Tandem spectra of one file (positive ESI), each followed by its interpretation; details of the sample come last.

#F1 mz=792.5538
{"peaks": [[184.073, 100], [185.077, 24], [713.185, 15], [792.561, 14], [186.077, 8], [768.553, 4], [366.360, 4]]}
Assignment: Composition C45H79NO8P+; not identified further. Likely class: Glycerophospholipids. Eluted at 9.3 min.

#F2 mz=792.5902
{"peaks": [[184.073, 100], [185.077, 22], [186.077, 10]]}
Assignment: ether phosphatidylcholine; PC O-38:6; C46H82NO7P; [M+H]+. Only the total of carbons and double bonds is known. Eluted at 9.3 min.

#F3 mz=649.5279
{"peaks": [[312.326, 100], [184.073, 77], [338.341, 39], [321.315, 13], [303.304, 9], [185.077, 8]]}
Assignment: Fragments are those of a sphingomyelin. Mass fits SM 30:0;O2, C35H73N2O6P, as [M+H]+. Eluted at 9.3 min.
Peaks: 303.304 C22H39+; 312.326 C20H42NO+; 321.315 C22H41O+; 338.341 C22H44NO+

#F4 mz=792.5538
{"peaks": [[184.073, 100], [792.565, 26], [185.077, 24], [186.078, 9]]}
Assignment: Tentative composition C45H79NO8P+. Eluted at 9.4 min.

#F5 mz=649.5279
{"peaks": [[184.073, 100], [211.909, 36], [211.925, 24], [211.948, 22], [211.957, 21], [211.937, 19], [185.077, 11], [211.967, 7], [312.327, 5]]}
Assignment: SM 30:0;O2, C35H73N2O6P, [M+H]+; sphingomyelin by its class-specific fragments. Eluted at 9.4 min.
Peaks: 312.327 C20H42NO+

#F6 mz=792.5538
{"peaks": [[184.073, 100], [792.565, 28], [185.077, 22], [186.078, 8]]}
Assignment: Tentative composition C45H79NO8P+. Eluted at 9.4 min.

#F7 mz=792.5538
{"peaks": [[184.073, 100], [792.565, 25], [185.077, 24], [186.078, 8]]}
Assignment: Tentative composition C45H79NO8P+. Eluted at 9.5 min.

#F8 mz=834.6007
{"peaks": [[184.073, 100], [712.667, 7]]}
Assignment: [M+H]+ of PC 40:6, C48H84NO8P (rule-based lipid annotation). Eluted at 9.5 min.

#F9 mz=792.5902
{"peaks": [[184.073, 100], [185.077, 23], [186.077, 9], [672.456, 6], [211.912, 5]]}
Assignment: ether phosphatidylcholine; PC O-38:6; C46H82NO7P; [M+H]+. Sum composition; the individual chains are not resolved. Eluted at 9.5 min.

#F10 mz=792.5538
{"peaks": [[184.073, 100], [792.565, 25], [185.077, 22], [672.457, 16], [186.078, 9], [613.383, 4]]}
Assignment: Composition C45H79NO8P+; not identified further. Likely class: Glycerophospholipids. Eluted at 9.5 min.

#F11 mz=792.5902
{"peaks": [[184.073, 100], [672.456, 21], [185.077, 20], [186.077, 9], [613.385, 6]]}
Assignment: [M+H]+ of PC O-38:6, C46H82NO7P (rule-based lipid annotation). Eluted at 9.6 min.

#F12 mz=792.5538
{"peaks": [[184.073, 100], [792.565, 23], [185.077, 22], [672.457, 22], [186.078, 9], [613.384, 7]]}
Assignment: Composition C45H79NO8P+; not identified further. Likely class: Glycerophospholipids. Eluted at 9.6 min.

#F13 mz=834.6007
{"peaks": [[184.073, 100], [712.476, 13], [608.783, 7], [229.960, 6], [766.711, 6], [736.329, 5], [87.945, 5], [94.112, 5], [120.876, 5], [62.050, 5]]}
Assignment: Lipid: PC 40:6 (C48H84NO8P, [M+H]+). Sum composition; the individual chains are not resolved. Eluted at 9.6 min.

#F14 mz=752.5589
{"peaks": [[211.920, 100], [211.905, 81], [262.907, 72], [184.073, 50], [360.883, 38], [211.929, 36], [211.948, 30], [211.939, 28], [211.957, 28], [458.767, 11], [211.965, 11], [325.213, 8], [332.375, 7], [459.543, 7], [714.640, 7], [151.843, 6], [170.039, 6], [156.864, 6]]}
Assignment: Precursor ion composition C43H79NO7P+; no structure assigned. Eluted at 9.6 min.

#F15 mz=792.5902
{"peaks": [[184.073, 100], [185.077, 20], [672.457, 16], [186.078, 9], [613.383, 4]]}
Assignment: Level 3: PC O-38:6 | C46H82NO7P | [M+H]+. Eluted at 9.6 min.

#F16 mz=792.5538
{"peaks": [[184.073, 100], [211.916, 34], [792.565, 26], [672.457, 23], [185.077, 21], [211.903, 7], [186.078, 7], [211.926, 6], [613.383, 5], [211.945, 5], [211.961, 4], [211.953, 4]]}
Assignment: Composition C45H79NO8P+; not identified further. Likely class: Glycerophospholipids. Eluted at 9.6 min.

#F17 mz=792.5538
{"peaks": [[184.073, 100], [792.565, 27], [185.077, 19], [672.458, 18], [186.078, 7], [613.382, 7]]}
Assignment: Composition C45H79NO8P+; not identified further. Likely class: Glycerophospholipids. Eluted at 9.7 min.

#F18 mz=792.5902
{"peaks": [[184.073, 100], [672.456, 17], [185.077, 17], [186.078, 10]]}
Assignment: [M+H]+ of PC O-38:6, C46H82NO7P (rule-based lipid annotation). Only the total of carbons and double bonds is known. Eluted at 9.7 min.

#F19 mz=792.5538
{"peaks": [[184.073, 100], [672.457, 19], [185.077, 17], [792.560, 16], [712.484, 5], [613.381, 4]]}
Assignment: Composition C45H79NO8P+; not identified further. Likely class: Glycerophospholipids. Eluted at 9.7 min.

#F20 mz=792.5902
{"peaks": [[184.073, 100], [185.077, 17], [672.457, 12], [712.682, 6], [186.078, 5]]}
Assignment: Level 3: PC O-38:6 | C46H82NO7P | [M+H]+. Eluted at 9.8 min.

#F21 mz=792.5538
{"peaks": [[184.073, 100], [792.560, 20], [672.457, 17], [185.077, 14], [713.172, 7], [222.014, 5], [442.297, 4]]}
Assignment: Composition C45H79NO8P+; not identified further. Likely class: Glycerophospholipids. Eluted at 9.8 min.
Peaks: 442.297 C27H40NO4+; 792.560 precursor

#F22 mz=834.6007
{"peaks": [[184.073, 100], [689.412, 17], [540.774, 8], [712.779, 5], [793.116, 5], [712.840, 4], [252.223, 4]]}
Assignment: Level 3: PC 40:6 | C48H84NO8P | [M+H]+. Only the total of carbons and double bonds is known. Eluted at 9.8 min.

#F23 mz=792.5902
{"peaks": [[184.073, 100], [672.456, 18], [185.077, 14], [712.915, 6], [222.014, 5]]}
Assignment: Lipid: PC O-38:6 (C46H82NO7P, [M+H]+). Sum composition; the individual chains are not resolved. Eluted at 9.8 min.

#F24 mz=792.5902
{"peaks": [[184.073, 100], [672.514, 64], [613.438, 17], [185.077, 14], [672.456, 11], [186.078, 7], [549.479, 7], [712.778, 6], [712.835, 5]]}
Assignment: Level 3: PC O-38:6 | C46H82NO7P | [M+H]+. Only the total of carbons and double bonds is known. Eluted at 9.9 min.
Peaks: 672.514 C41H71NO4P+ (C5H12O3 lost)

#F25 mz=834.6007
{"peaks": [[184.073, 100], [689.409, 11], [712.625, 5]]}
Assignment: Fragments are those of a phosphatidylcholine. Mass fits PC 40:6, C48H84NO8P, as [M+H]+. Sum composition; the individual chains are not resolved. Eluted at 9.9 min.
Peaks: 712.625 C46H82NO4+ (C2H3O4P lost)

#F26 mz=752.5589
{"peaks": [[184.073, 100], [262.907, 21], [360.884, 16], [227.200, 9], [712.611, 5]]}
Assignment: Tentative composition C43H79NO7P+. Eluted at 9.9 min.
Peaks: 227.200 C14H27O2+

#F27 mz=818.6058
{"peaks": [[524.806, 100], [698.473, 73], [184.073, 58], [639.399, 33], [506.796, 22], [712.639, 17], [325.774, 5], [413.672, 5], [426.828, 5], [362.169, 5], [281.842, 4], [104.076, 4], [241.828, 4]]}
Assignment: ether phosphatidylcholine; PC O-40:7; C48H84NO7P; [M+H]+. Eluted at 9.9 min.
Peaks: 712.639 C47H84O4+•

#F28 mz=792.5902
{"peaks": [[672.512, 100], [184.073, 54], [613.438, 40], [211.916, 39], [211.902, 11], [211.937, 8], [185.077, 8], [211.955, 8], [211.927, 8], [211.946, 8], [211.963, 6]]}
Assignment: ether phosphatidylcholine; PC O-38:6; C46H82NO7P; [M+H]+. Sum composition; the individual chains are not resolved. Eluted at 9.9 min.
Peaks: 672.512 C41H71NO4P+ (C5H12O3 lost)

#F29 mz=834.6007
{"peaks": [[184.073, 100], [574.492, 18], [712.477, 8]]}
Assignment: PC 40:6, C48H84NO8P, [M+H]+; phosphatidylcholine by its class-specific fragments. Eluted at 9.9 min.

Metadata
Organism or sample type: Saccharomyces cerevisiae
Instrument: Q Exactive
Run details: material: yeast lipid extract spiked with target lipid standards; method: LC-MS PRM, Q Exactive HF, C18 reverse phase
Study: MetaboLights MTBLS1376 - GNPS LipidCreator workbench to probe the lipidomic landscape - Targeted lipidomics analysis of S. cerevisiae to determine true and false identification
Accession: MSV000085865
